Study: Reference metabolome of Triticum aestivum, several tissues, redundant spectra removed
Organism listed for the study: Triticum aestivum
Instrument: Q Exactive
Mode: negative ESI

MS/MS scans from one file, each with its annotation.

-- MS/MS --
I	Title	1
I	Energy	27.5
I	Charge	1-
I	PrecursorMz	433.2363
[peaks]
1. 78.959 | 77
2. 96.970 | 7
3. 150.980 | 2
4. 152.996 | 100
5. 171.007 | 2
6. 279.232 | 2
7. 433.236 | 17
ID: Ion C21H38O7P-, likely [M-H]- of C21H39O7P; structure open. Likely class: Glycerophospholipids.
Assigned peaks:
- 433.236 precursor
- 152.996 C3H6O5P-
- 96.970 H2O4P-
- 78.959 O3P-

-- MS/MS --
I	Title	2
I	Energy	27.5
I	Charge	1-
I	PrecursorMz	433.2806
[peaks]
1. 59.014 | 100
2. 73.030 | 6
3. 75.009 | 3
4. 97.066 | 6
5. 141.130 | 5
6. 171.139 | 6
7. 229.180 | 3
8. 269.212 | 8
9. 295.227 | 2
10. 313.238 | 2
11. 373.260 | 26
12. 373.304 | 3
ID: Composition C22H41O8-; not identified further.
Assigned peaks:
- 373.260 C20H37O6- loss of C2H4O2
- 269.212 C16H29O3- loss of C6H12O5
- 171.139 C10H19O2-
- 97.066 C6H9O-
- 73.030 C3H5O2-
- 59.014 C2H3O2-

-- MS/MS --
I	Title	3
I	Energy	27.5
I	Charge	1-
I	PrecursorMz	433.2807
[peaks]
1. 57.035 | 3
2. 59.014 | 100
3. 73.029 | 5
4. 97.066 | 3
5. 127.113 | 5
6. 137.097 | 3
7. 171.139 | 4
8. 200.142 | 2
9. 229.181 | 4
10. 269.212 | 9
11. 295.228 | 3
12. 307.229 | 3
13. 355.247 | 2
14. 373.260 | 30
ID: Composition C22H41O8-; not identified further.
Assigned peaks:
- 373.260 C20H37O6- loss of C2H4O2
- 269.212 C16H29O3- loss of C6H12O5
- 229.181 C13H25O3-
- 127.113 C8H15O-
- 73.029 C3H5O2-
- 59.014 C2H3O2-

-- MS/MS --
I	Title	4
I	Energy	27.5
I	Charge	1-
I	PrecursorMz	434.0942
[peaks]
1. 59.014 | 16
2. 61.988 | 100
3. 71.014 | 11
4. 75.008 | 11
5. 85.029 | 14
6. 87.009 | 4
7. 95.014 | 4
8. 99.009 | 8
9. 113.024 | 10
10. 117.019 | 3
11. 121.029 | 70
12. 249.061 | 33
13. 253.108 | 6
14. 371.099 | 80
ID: Best ion formula, uncertain: C16H20NO13-.
Assigned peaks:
- 253.108 C13H17O5- loss of C3H3NO8
- 249.061 C9H13O8- loss of C7H7NO5
- 121.029 C7H5O2-
- 113.024 C5H5O3-
- 99.009 C4H3O3-
- 85.029 C4H5O2-
- 75.008 C2H3O3-
- 71.014 C3H3O2-
- 59.014 C2H3O2-

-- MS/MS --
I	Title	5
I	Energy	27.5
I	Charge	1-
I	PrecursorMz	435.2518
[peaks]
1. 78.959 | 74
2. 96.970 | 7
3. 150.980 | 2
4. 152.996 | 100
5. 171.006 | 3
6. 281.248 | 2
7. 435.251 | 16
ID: [M-H]- of LPA 18:1, C21H41O7P; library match, given at the level the spectrum supports. Belongs to lysophosphatidic acid.
Assigned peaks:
- 435.251 precursor
- 281.248 C18H33O2- loss of C3H7O5P
- 171.006 C3H8O6P-
- 152.996 C3H6O5P-
- 96.970 H2O4P-
- 78.959 O3P-

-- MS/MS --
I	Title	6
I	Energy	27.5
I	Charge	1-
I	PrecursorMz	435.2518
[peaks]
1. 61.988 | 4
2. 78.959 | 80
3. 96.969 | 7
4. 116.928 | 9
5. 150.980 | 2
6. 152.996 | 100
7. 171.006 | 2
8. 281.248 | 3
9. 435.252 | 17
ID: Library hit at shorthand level: LPA 18:1 | C21H41O7P | [M-H]-. Class: lysophosphatidic acid.
Assigned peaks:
- 435.252 precursor
- 281.248 C18H33O2- loss of C3H7O5P
- 171.006 C3H8O6P-
- 152.996 C3H6O5P-
- 96.969 H2O4P-
- 78.959 O3P-

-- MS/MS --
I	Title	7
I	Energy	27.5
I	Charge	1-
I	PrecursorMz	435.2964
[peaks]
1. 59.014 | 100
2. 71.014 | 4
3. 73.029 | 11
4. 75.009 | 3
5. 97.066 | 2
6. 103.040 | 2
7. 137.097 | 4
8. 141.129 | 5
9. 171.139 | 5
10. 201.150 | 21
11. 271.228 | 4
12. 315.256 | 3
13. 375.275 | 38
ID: Best ion formula, uncertain: C22H43O8-.
Assigned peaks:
- 375.275 C20H39O6- loss of C2H4O2
- 271.228 C16H31O3- loss of C6H12O5
- 201.150 C11H21O3-
- 171.139 C10H19O2-
- 141.129 C9H17O-
- 137.097 C9H13O-
- 73.029 C3H5O2-
- 71.014 C3H3O2-
- 59.014 C2H3O2-

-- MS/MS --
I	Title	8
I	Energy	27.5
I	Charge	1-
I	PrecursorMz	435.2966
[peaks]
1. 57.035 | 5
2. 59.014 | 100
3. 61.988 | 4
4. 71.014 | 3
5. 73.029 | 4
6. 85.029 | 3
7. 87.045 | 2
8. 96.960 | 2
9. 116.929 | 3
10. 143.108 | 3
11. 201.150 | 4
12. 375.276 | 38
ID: Best ion formula, uncertain: C22H43O8-.
Assigned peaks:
- 375.276 C20H39O6- loss of C2H4O2
- 73.029 C3H5O2-
- 59.014 C2H3O2-
- 57.035 C3H5O-

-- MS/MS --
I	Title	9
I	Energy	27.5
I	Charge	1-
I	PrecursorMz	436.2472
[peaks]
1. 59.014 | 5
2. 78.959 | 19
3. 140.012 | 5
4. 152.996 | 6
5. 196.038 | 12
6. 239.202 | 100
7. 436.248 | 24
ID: Level 3: LPE 15:1 | C20H40NO7P | [M-H]-.
Assigned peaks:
- 436.248 precursor
- 239.202 C15H27O2- loss of C5H12NO5P
- 196.038 C5H11NO5P-
- 152.996 C3H6O5P-
- 140.012 C2H7NO4P-
- 78.959 O3P-
- 59.014 C2H3O2-

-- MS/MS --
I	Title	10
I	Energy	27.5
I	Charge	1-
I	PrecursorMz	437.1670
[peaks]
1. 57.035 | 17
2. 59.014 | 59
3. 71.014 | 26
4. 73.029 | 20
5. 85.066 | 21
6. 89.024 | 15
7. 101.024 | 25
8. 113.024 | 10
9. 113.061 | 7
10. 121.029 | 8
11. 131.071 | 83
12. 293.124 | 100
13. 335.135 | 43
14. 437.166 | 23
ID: Composition C18H29O12-; not identified further.
Assigned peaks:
- 437.166 precursor
- 335.135 C14H23O9- loss of C4H6O3
- 293.124 C12H21O8- loss of C6H8O4
- 131.071 C6H11O3-
- 121.029 C7H5O2-
- 113.061 C6H9O2-
- 113.024 C5H5O3-
- 101.024 C4H5O3-
- 89.024 C3H5O3-
- 85.066 C5H9O-
- 73.029 C3H5O2-
- 71.014 C3H3O2-
- 59.014 C2H3O2-
- 57.035 C3H5O-

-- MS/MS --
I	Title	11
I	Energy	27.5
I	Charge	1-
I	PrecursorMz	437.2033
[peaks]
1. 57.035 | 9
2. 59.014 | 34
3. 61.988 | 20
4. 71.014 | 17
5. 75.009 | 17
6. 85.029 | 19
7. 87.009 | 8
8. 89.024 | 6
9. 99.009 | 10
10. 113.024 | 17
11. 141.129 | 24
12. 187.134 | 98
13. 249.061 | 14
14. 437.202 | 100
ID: Best ion formula, uncertain: C19H33O11-.
Assigned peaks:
- 437.202 precursor
- 249.061 C9H13O8- loss of C10H20O3
- 187.134 C10H19O3-
- 141.129 C9H17O-
- 113.024 C5H5O3-
- 99.009 C4H3O3-
- 89.024 C3H5O3-
- 87.009 C3H3O3-
- 85.029 C4H5O2-
- 75.009 C2H3O3-
- 71.014 C3H3O2-
- 59.014 C2H3O2-
- 57.035 C3H5O-

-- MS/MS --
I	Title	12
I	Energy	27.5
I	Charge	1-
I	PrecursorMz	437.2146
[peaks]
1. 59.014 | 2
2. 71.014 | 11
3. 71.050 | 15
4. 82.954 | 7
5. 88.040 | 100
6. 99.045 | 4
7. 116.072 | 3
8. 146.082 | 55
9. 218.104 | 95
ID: Composition C18H33N2O10-; not identified further. Likely class: Organooxygen compounds.
Assigned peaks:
- 218.104 C9H16NO5-
- 146.082 C6H12NO3-
- 99.045 C5H7O2-
- 88.040 C3H6NO2-
- 71.050 C4H7O-
- 71.014 C3H3O2-

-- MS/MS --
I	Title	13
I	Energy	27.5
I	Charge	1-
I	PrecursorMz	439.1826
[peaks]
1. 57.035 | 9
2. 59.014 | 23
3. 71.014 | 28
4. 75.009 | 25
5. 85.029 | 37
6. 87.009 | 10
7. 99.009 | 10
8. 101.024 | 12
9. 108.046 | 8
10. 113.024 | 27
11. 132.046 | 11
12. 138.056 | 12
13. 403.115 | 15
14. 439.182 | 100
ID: Composition C18H31O12-; not identified further.
Assigned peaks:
- 439.182 precursor
- 113.024 C5H5O3-
- 101.024 C4H5O3-
- 99.009 C4H3O3-
- 87.009 C3H3O3-
- 85.029 C4H5O2-
- 75.009 C2H3O3-
- 71.014 C3H3O2-
- 59.014 C2H3O2-
- 57.035 C3H5O-

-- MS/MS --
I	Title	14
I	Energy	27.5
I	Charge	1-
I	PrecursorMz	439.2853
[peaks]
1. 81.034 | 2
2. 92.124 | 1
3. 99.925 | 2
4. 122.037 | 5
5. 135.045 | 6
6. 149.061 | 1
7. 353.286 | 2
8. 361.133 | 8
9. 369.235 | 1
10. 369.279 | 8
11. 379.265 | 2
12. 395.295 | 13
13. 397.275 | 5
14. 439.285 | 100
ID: Composition C28H39O4-; not identified further. Likely class: Phenols.
Assigned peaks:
- 439.285 precursor
- 397.275 C26H37O3- loss of C2H2O
- 395.295 C27H39O2- loss of CO2
- 379.265 C26H35O2- loss of C2H4O2
- 369.279 C25H37O2- loss of C3H2O2
- 353.286 C25H37O- loss of C3H2O3
- 149.061 C9H9O2-
- 135.045 C8H7O2-
- 122.037 C7H6O2-•
- 81.034 C5H5O-

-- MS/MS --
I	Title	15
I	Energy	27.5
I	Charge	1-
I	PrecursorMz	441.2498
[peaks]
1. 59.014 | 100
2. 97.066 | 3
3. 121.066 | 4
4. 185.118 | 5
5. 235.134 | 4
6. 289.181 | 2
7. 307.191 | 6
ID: Composition C23H37O8-; not identified further.
Assigned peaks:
- 307.191 C18H27O4- loss of C5H10O4
- 235.134 C14H19O3-
- 185.118 C10H17O3-
- 59.014 C2H3O2-

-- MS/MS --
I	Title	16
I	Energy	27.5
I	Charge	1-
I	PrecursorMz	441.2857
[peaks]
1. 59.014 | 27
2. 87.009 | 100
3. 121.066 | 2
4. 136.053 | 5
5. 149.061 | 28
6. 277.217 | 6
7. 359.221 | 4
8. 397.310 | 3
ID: Best ion formula, uncertain: C24H41O7-.
Assigned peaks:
- 359.221 C22H31O4- loss of C2H10O3
- 277.217 C18H29O2- loss of C6H12O5
- 149.061 C9H9O2-
- 87.009 C3H3O3-
- 59.014 C2H3O2-

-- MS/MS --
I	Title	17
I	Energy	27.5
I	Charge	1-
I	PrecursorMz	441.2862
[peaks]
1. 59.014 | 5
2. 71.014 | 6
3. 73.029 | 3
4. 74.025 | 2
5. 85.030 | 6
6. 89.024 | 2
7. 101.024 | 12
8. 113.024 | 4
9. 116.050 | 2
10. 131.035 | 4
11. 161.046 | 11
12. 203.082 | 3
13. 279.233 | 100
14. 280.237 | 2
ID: Ion C24H41O7-, likely [M-H]- of C24H42O7; structure open.
Assigned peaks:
- 279.233 C18H31O2- loss of C6H10O5
- 161.046 C6H9O5-
- 131.035 C5H7O4-
- 113.024 C5H5O3-
- 101.024 C4H5O3-
- 85.030 C4H5O2-
- 71.014 C3H3O2-
- 59.014 C2H3O2-

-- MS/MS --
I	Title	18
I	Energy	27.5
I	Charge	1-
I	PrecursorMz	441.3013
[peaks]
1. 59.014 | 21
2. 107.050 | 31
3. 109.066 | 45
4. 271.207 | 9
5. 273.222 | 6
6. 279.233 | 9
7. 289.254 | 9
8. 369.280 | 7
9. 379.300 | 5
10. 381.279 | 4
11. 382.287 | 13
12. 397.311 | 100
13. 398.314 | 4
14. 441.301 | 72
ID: Ion C28H41O4-, likely [M-H]- of C28H42O4; structure open.
Assigned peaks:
- 441.301 precursor
- 397.311 C27H41O2- loss of CO2
- 382.287 C26H38O2-•
- 381.279 C26H37O2- loss of C2H4O2
- 379.300 C27H39O- loss of CH2O3
- 369.280 C25H37O2- loss of C3H4O2
- 289.254 C20H33O- loss of C8H8O3
- 279.233 C18H31O2- loss of C10H10O2
- 273.222 C19H29O- loss of C9H12O3
- 271.207 C19H27O- loss of C9H14O3
- 109.066 C7H9O-
- 107.050 C7H7O-
- 59.014 C2H3O2-

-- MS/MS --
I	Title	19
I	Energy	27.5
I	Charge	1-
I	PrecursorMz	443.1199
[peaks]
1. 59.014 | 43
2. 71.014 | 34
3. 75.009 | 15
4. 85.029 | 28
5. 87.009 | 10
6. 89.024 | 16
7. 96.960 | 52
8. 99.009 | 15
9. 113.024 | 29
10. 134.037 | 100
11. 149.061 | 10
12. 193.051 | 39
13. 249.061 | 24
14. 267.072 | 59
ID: Composition C19H23O12-; not identified further. Likely class: Organooxygen compounds.
Assigned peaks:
- 267.072 C9H15O9- loss of C10H8O3
- 249.061 C9H13O8- loss of C10H10O4
- 193.051 C10H9O4-
- 149.061 C9H9O2-
- 134.037 C8H6O2-•
- 113.024 C5H5O3-
- 99.009 C4H3O3-
- 89.024 C3H5O3-
- 87.009 C3H3O3-
- 85.029 C4H5O2-
- 75.009 C2H3O3-
- 71.014 C3H3O2-
- 59.014 C2H3O2-

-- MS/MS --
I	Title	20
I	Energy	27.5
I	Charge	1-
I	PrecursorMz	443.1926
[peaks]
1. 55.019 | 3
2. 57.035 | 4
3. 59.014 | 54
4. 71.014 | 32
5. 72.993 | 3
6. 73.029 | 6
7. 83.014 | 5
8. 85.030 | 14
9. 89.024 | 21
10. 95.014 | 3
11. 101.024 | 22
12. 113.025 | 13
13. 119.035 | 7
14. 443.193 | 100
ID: Ion C21H31O10-, likely [M-H]- of C21H32O10; structure open. Likely class: Prenol lipids.
Assigned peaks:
- 443.193 precursor
- 119.035 C4H7O4-
- 113.025 C5H5O3-
- 101.024 C4H5O3-
- 95.014 C5H3O2-
- 89.024 C3H5O3-
- 85.030 C4H5O2-
- 83.014 C4H3O2-
- 73.029 C3H5O2-
- 72.993 C2HO3-
- 71.014 C3H3O2-
- 59.014 C2H3O2-
- 57.035 C3H5O-
- 55.019 C3H3O-
Chance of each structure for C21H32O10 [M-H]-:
- 0.16 dihydrophaseic acid 4-O-glucoside, CC(C=CC1(O)C2(C)COC1(C)CC(OC1OC(CO)C(O)C(O)C1O)C2)=CC(=O)O
- 0.84 something else

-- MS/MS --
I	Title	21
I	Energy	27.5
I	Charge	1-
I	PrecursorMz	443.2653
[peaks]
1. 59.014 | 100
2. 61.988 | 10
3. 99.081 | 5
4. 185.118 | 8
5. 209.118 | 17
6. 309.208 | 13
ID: Composition C23H39O8-; not identified further.
Assigned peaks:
- 309.208 C18H29O4- loss of C5H10O4
- 209.118 C12H17O3-
- 185.118 C10H17O3-
- 99.081 C6H11O-
- 59.014 C2H3O2-

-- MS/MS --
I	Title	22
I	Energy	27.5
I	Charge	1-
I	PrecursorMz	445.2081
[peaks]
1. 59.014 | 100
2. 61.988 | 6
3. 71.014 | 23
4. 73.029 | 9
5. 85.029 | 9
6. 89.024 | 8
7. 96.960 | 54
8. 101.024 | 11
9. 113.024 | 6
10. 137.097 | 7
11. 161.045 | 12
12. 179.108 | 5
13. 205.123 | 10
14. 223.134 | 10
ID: Composition C21H33O10-; not identified further. Likely class: Prenol lipids.
Assigned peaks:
- 223.134 C13H19O3-
- 205.123 C13H17O2-
- 179.108 C11H15O2-
- 161.045 C6H9O5-
- 137.097 C9H13O-
- 113.024 C5H5O3-
- 101.024 C4H5O3-
- 89.024 C3H5O3-
- 85.029 C4H5O2-
- 73.029 C3H5O2-
- 71.014 C3H3O2-
- 59.014 C2H3O2-

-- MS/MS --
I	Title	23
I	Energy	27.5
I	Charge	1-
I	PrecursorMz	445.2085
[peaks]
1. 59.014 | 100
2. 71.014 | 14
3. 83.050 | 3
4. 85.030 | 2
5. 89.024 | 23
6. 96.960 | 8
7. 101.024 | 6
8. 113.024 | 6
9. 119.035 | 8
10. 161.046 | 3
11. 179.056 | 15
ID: Ion C21H33O10-, likely [M-H]- of C21H34O10; structure open. Likely class: Prenol lipids.
Assigned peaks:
- 179.056 C6H11O6-
- 119.035 C4H7O4-
- 113.024 C5H5O3-
- 101.024 C4H5O3-
- 89.024 C3H5O3-
- 71.014 C3H3O2-
- 59.014 C2H3O2-
Chance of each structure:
- 0.05 CC(C=CC1(O)C(C)(C)CC(OC2OC(CO)C(O)C(O)C2O)CC1(C)O)=CC(=O)O as [M-H]-
- 0.04 CC(=O)C=CC=C1C(C)(C)CC(OC2OC(CO)C(O)C(O)C2O)CC1(C)O as [M+HCOO]-
- 0.03 CC(=CCC(COC1OC(CO)C(O)C(O)C1O)C(C)C(=O)O)CC1CC(C)C(=O)O1 as [M-H]-
- 0.88 something else

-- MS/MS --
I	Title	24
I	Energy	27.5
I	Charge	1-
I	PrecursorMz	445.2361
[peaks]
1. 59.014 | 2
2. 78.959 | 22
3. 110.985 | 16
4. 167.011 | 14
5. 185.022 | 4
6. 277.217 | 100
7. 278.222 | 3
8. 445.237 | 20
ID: Ion C22H38O7P-, likely [M-H]- of C22H39O7P; structure open. Likely class: Glycerophospholipids.
Assigned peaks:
- 445.237 precursor
- 277.217 C18H29O2- loss of C4H9O5P
- 185.022 C4H10O6P-
- 167.011 C4H8O5P-
- 110.985 CH4O4P-
- 78.959 O3P-
Chance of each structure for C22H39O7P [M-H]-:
- 0.13 CCC=CCC=CCC=CCCCCCCCC(=O)OCC(O)COP(=O)(O)OC (in silico)
- 0.04 CCC=CCC=CCC=CCCCCCCCC(=O)OC(CO)COP(=O)(O)OC (in silico)
- 0.83 something else

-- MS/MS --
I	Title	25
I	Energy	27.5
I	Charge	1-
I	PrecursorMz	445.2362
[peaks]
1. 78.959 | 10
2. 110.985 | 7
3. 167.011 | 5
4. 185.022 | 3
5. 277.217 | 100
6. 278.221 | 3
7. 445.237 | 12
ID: Ion C22H38O7P-, likely [M-H]- of C22H39O7P; structure open. Likely class: Glycerophospholipids.
Assigned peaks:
- 445.237 precursor
- 277.217 C18H29O2- loss of C4H9O5P
- 167.011 C4H8O5P-
- 110.985 CH4O4P-
- 78.959 O3P-
Chance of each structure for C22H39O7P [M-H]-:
- 0.13 CCC=CCC=CCC=CCCCCCCCC(=O)OCC(O)COP(=O)(O)OC (in silico)
- 0.04 CCC=CCC=CCC=CCCCCCCCC(=O)OC(CO)COP(=O)(O)OC (in silico)
- 0.83 something else

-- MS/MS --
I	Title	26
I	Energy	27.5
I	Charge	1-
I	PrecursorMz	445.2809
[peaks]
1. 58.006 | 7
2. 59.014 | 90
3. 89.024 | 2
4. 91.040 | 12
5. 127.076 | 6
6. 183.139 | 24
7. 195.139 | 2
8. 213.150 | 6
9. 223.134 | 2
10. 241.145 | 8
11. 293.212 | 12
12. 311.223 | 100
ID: Level 4: C21H38O6 | [M+CH3COO]-.
Assigned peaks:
- 311.223 C18H31O4- loss of C5H10O4
- 293.212 C18H29O3- loss of C5H12O5
- 241.145 C13H21O4-
- 213.150 C12H21O3-
- 183.139 C11H19O2-
- 127.076 C7H11O2-
- 91.040 C3H7O3-
- 59.014 C2H3O2-

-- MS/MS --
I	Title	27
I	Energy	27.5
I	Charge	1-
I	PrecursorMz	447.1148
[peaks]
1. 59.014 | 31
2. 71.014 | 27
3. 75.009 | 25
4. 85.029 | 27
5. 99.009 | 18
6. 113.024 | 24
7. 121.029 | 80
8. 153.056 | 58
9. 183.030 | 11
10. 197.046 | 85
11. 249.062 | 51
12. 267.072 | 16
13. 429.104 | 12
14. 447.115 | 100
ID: Composition C18H23O13-; not identified further. Likely class: Tannins.
Assigned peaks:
- 447.115 precursor
- 429.104 C18H21O12- loss of H2O
- 267.072 C9H15O9- loss of C9H8O4
- 249.062 C9H13O8- loss of C9H10O5
- 197.046 C9H9O5-
- 183.030 C8H7O5-
- 153.056 C8H9O3-
- 121.029 C7H5O2-
- 113.024 C5H5O3-
- 99.009 C4H3O3-
- 85.029 C4H5O2-
- 75.009 C2H3O3-
- 71.014 C3H3O2-
- 59.014 C2H3O2-

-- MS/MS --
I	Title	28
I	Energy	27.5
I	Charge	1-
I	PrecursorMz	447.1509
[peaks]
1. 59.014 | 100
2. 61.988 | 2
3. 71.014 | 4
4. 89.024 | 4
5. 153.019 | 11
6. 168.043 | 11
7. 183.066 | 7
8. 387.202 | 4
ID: Composition C19H27O12-; not identified further.
Assigned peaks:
- 183.066 C9H11O4-
- 168.043 C8H8O4-•
- 153.019 C7H5O4-
- 59.014 C2H3O2-

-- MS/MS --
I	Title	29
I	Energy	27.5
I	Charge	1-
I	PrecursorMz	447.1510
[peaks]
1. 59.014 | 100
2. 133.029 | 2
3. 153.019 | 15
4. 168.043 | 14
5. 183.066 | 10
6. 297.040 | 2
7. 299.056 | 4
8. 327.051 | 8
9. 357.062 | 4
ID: Composition C19H27O12-; not identified further.
Assigned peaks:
- 183.066 C9H11O4-
- 168.043 C8H8O4-•
- 153.019 C7H5O4-
- 59.014 C2H3O2-

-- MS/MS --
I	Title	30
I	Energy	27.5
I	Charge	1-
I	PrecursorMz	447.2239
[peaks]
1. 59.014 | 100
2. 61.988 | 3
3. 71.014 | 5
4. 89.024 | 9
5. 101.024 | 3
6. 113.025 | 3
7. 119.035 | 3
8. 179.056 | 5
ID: Composition C21H35O10-; not identified further. Likely class: Prenol lipids.
Assigned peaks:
- 179.056 C6H11O6-
- 89.024 C3H5O3-
- 71.014 C3H3O2-
- 59.014 C2H3O2-

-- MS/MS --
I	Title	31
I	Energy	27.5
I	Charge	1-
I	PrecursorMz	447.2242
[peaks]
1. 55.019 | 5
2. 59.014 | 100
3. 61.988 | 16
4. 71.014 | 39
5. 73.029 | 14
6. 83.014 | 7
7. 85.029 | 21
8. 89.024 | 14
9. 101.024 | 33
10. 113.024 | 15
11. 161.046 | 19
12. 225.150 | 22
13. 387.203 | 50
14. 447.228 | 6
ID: Composition C21H35O10-; not identified further. Likely class: Prenol lipids.
Assigned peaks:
- 447.228 precursor
- 387.203 C19H31O8- loss of C2H4O2
- 225.150 C13H21O3-
- 161.046 C6H9O5-
- 113.024 C5H5O3-
- 101.024 C4H5O3-
- 89.024 C3H5O3-
- 85.029 C4H5O2-
- 83.014 C4H3O2-
- 73.029 C3H5O2-
- 71.014 C3H3O2-
- 59.014 C2H3O2-
- 55.019 C3H3O-

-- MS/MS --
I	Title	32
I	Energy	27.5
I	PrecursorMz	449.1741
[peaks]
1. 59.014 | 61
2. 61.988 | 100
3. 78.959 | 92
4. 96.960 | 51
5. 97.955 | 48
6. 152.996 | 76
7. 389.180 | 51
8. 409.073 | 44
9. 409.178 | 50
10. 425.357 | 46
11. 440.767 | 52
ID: No annotation.

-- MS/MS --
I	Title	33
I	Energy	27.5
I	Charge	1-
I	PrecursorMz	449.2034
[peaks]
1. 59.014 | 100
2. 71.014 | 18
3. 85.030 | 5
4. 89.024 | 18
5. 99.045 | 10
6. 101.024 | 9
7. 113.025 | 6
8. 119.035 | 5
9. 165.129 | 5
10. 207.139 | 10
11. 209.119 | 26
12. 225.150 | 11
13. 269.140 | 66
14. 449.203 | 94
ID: Ion C20H33O11-, likely [M-H]- of C20H34O11; structure open.
Assigned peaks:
- 449.203 precursor
- 269.140 C14H21O5- loss of C6H12O6
- 225.150 C13H21O3-
- 209.119 C12H17O3-
- 207.139 C13H19O2-
- 165.129 C11H17O-
- 119.035 C4H7O4-
- 113.025 C5H5O3-
- 101.024 C4H5O3-
- 99.045 C5H7O2-
- 89.024 C3H5O3-
- 85.030 C4H5O2-
- 71.014 C3H3O2-
- 59.014 C2H3O2-
Chance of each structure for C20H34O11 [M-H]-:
- 0.24 CC(CC=CCC(C)C(CC(=O)O)OC1OC(CO)C(O)C(O)C1O)C(O)CC(=O)O
- 0.76 something else
